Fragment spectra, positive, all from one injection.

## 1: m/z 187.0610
81.0353   7 [C5H5O+]
81.0716   7 [C6H9+]
84.0215   11
109.0658   8 [C7H9O+ (CH2O4 lost)]
111.0100   13 [C5H3O3+ (C3H8O2 lost)]
112.0162   75
126.0313   11
127.0393   100 [C6H7O3+ (C2H4O2 lost)]
141.0554   20 [C7H9O3+ (CH2O2 lost)]
155.0364   9 [C7H7O4+ (CH4O lost)]
Assignment: Likely formula C8H10O5 ([M+H]+, ion C8H11O5+). (p = 0.98). It comes off at 1.8 min.
Structure candidates for C8H10O5 [M+H]+, most likely first: COC1=CC(=O)C(OC)(OC)C1=O (in silico) 0.07; methyl 3,4-dimethoxyfuran-2-carboxylate, COC(=O)c1occ(OC)c1OC 0.06; Kjellmanianone, COC(=O)C1(O)CC(OC)=CC1=O 0.05; COC1=CC(=O)C(O)C(OC)C1=O (in silico) 0.03; not listed 0.79

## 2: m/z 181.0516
95.0135   14 [C5H3O2+ (C4H6O2 lost)]
95.0501   13 [C6H7O+ (C3H2O3 lost)]
108.0214   78
110.0351   26
123.0085   100
124.0105   13
137.0245   36 [C7H5O3+ (C2H4O lost)]
138.0326   39
153.0567   22 [C8H9O3+ (CO lost)]
181.0526   23 [C9H9O4+ (precursor)]
Assignment: The ion is C9H9O4+. Likely class: Benzene and substituted derivatives. Possibly formed in the source. (p = 1.00). It comes off at 3.3 min.

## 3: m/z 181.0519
82.0417   17
85.0284   16 [C4H5O2+ (C5H4O2 lost)]
95.0145   20 [C5H3O2+ (C4H6O2 lost)]
108.0220   70
110.0382   35
123.0088   100
137.0252   38 [C7H5O3+ (C2H4O lost)]
138.0328   37
153.0563   16 [C8H9O3+ (CO lost)]
181.0521   25 [C9H9O4+ (precursor)]
Assignment: The ion is C9H9O4+. Likely class: Benzene and substituted derivatives. (p = 1.00). It comes off at 3.7 min.

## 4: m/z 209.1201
77.0403   9 [C6H5+]
79.0559   4 [C6H7+]
93.0703   6 [C7H9+]
95.0509   16 [C6H7O+]
95.0878   4 [C7H11+]
105.0354   100 [C7H5O+]
106.0378   6
133.1022   4 [C10H13+ (C2H4O3 lost)]
149.0622   42 [C9H9O2+ (C3H8O lost)]
Assignment: Likely formula C12H16O3 ([M+H]+, ion C12H17O3+). Likely class: Benzene and substituted derivatives. (p = 0.98). It comes off at 4.1 min.
Structure candidates for C12H16O3 [M+H]+, most likely first: 2-propoxyethyl benzoate, CCCOCCOC(=O)c1ccccc1 0.33; 2-propan-2-yloxyethyl benzoate, CC(C)OCCOC(=O)c1ccccc1 0.09; not listed 0.58

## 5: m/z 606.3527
125.0974   24 [C8H13O+]
189.1138   45 [C9H17O4+]
213.1125   39 [C11H17O4+]
227.1299   100 [C12H19O4+]
365.1377   26
383.2102   39 [C20H31O7+]
397.2239   26 [C21H33O7+]
401.2211   61 [C20H33O8+]
415.2381   32 [C21H35O8+]
571.3187   23 [C29H47O11+ (H2O + NH3 lost)]
Assignment: The ion is C29H52NO12+. Likely class: Glycerolipids. (p = 0.98). It comes off at 5.6 min.

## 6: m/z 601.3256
123.0815   29 [C8H11O+]
125.0966   26 [C8H13O+]
171.1037   20 [C9H15O3+]
189.1146   38 [C9H17O4+]
227.1299   100 [C12H19O4+]
365.1400   23
397.2269   34 [C21H33O7+]
413.2206   55 [C21H33O8+]
583.3168   26 [C30H47O11+ (H2O lost)]
598.3343   28
Assignment: Likely formula C30H48O12 ([M+H]+, ion C30H49O12+). (p = 0.90). It comes off at 5.7 min.

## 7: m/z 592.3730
125.0975   49 [C8H13O+]
171.1027   34 [C9H15O3+]
189.1133   72 [C9H17O4+]
227.1297   100 [C12H19O4+]
245.1409   49 [C12H21O5+]
369.2305   36 [C20H33O6+]
387.2408   70 [C20H35O7+]
409.2229   27
415.2371   30 [C21H35O8+]
557.3372   26 [C29H49O10+ (H2O + NH3 lost)]
Assignment: Likely formula C29H50O11 ([M+NH4]+, ion C29H54NO11+). (p = 0.92). It comes off at 5.7 min.

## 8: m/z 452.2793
83.0853   7 [C6H11+]
95.0858   7 [C7H11+]
107.0872   7 [C8H11+]
121.1009   11 [C9H13+]
149.1343   6 [C11H17+]
311.2605   100 [C19H35O3+]
312.2639   14
449.2527   8
449.2854   7
452.2740   10
Assignment: [M+H]+ of LPE 16:1, C21H42NO7P (rule-based lipid annotation). It comes off at 5.9 min.

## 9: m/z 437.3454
135.1187   1 [C10H15+]
137.1346   1 [C10H17+]
149.0978   1 [C10H13O+]
173.1348   1 [C13H17+]
187.1490   1 [C14H19+]
213.1288   1 [C15H17O+]
287.2397   2 [C20H31O+]
419.3323   2 [C30H43O+ (H2O lost)]
420.3373   1
437.3459   100 [C30H45O2+ (precursor)]
Assignment: Best ion formula, uncertain: C30H45O2+. (p = 0.52). It comes off at 8.9 min.

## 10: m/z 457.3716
95.0873   31 [C7H11+]
137.1338   28 [C10H17+]
149.0594   40 [C9H9O2+]
161.1354   19
221.1571   29 [C14H21O2+]
301.2243   44
411.3668   53 [C29H47O+ (CH2O2 lost)]
439.3584   100 [C30H47O2+ (H2O lost)]
440.3615   25
455.3635   27
Assignment: The ion is C30H49O3+. Likely class: Prenol lipids. (p = 1.00). It comes off at 9.0 min.
Structure candidates for C30H48O3 [M+H]+, most likely first: Oleanolic acid, CC1(C)CCC2(C(=O)O)CCC3(C)C(=CCC4C5(C)CCC(O)C(C)(C)C5CCC43C)C2C1 0.04; Beta-Boswellic acid, CC1CCC2(C)CCC3(C)C(=CCC4C5(C)CCC(O)C(C)(C(=O)O)C5CCC43C)C2C1C 0.03; Betulinic Acid, C=C(C)C1CCC2(C(=O)O)CCC3(C)C(CCC4C5(C)CCC(O)C(C)(C)C5CCC43C)C12 0.03; not listed 0.90

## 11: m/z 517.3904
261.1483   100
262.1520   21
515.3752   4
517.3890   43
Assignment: Likely formula C30H54O5 ([M+Na]+, ion C30H54NaO5+). (p = 0.99). It comes off at 9.3 min.

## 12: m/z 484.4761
200.2015   62 [C12H26NO+]
201.0928   25
266.2861   81 [C18H36N+]
267.2864   23
284.2961   99 [C18H38NO+]
285.2986   32
466.4644   100 [C30H60NO2+ (H2O lost)]
467.4656   39
481.5148   26
481.5542   23
Assignment: Tentative: Cer 30:0;O2 (C30H61NO3, [M+H]+). Compound class: ceramide. It comes off at 9.9 min.

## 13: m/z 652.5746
85.1010   13 [C6H13+]
89.0604   54
133.0868   100
177.1136   39
221.1382   12
327.2048   30 [C14H31O8+]
337.1066   92
338.1087   25
635.5477   46 [C36H75O8+ (NH3 lost)]
636.5446   11 [C35H74NO8+ (CH4 lost)]
Assignment: Likely formula C36H74O8 ([M+NH4]+, ion C36H78NO8+). Likely class: Organooxygen compounds. (p = 0.97). It comes off at 10.5 min.
Structure candidates for C36H74O8 [M+NH4]+, most likely first: CCCCCCCCCCCCCCCCCCCCCCOCCOCCOCCOCCOCCOCCOCCO (in silico) 0.11; not listed 0.89

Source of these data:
Species: Homo sapiens
Mass spectrometer: maXis
Preparation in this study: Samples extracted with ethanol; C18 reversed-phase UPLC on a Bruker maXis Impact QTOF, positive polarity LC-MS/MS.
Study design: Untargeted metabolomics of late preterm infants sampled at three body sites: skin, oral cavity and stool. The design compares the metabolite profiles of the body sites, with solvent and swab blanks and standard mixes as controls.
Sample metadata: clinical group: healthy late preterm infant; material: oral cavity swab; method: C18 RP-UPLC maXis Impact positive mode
